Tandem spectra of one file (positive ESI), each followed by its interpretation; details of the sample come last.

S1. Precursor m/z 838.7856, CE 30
95.0852  16 <C7H11+>
97.1008  11 <C7H13+>
109.1009  13 <C8H13+>
111.1163  7 <C8H15+>
123.1167  6 <C9H15+>
137.1330  5 <C10H17+>
151.1489  2
235.2433  2
523.4724  5 <C33H63O4+>
537.4855  4 <C34H65O4+>
551.5032  100 <C35H67O4+>
552.5053  11
565.5186  9 <C36H69O4+>
579.5342  56 <C37H71O4+>
580.5346  6
Best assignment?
triacylglycerol; TG 49:0; C52H100O6; [M+NH4]+. Retention 21.2 min.

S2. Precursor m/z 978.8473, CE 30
102.1276  73
119.0850  38 <C9H11+>
121.1013  33 <C9H13+>
133.1026  33
368.1311  35
397.3678  48 <C25H49O3+>
659.5981  100 <C46H77NO+•>
681.5873  40
Best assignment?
The ion is C63H112NO6+. Likely class: Glycerolipids. Retention 21.2 min.

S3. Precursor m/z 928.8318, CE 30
97.1010  17 <C7H13+>
107.0851  11 <C8H11+>
109.1009  32 <C8H13+>
121.1009  23 <C9H13+>
123.1167  16 <C9H15+>
135.1166  21 <C10H15+>
149.1320  10 <C11H17+>
163.1475  9 <C12H19+>
603.5341  32 <C39H71O4+>
605.5499  43 <C39H73O4+>
615.5344  100 <C40H71O4+>
616.5393  9
617.5481  10 <C40H73O4+>
627.5342  21 <C41H71O4+>
629.5503  50 <C41H73O4+>
631.5663  30 <C41H75O4+>
641.5507  14 <C42H73O4+>
643.5652  33 <C42H75O4+>
Identity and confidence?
[M+NH4]+ of TG 56:4, C59H106O6 (rule-based lipid annotation). Only the total of carbons and double bonds is known. Retention 21.2 min.

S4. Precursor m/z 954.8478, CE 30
105.0702  10 <C8H9+>
107.0856  20 <C8H11+>
109.1012  34 <C8H13+>
111.0440  11 <C6H7O2+>
121.1011  29 <C9H13+>
123.1168  23 <C9H15+>
131.0860  12 <C10H11+>
135.1174  20 <C10H15+>
163.1475  11 <C12H19+>
279.2686  11 <C19H35O+>
289.2522  21 <C20H33O+>
625.5204  22
631.5649  72 <C41H75O4+>
633.5831  27 <C44H75NO+•>
641.5504  100 <C42H73O4+>
642.5581  10 <C42H74O4+•>
655.5665  28 <C43H75O4+>
657.5759  12
Identity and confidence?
The ion is C61H112NO6+. Likely class: Glycerolipids. Retention 21.2 min.

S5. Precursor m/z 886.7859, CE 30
95.0854  100 <C7H11+>
97.1010  53 <C7H13+>
109.1012  72 <C8H13+>
111.1169  37 <C8H15+>
121.1013  44 <C9H13+>
135.1177  46
139.0859  22
149.1330  30 <C11H17+>
288.7434  20
339.2887  24 <C21H39O3+>
589.5218  60
590.5229  49
601.5197  43
604.5421  34 <C39H72O4+•>
618.5497  43
656.1763  27
691.2417  22
Which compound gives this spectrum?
Ion formula probably C56H104NO6+. Retention 21.2 min.

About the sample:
Organism: Caenorhabditis elegans
Mass spectrometer: Thermo Orbitrap ID-X Tribrid
Sample: material: whole worms (day 1 adults); medium: NGM plates with OP50, 51 mM NaCl; genotype: wild type; time: day 1 adult; method: positive mode lipidomics, C18; chromatography: Reversed phase; Thermo Accucore Vanquish C18+ UHPLC (100 x 2.1mm, 1.5um)
Project: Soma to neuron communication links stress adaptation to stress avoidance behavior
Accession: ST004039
